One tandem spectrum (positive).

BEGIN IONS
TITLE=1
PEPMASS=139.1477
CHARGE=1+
79.054 115
81.070 208 C6H9+ (loss of C4H10)
83.049 135
83.085 999 C6H11+ (loss of C4H8)
91.054 11
93.070 269
95.085 249 C7H11+ (loss of C3H8)
97.065 130
97.101 269 C7H13+ (loss of C3H6)
111.117 33
121.101 239
END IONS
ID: The ion is C10H19+. Eluted at 5.8 min.

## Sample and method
Species: Homo sapiens
Acquired on: Q Exactive
Sample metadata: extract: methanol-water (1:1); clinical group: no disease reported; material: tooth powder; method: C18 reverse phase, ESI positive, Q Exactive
Project: phase2 1000 teeth
Tags: Teeth, Stains
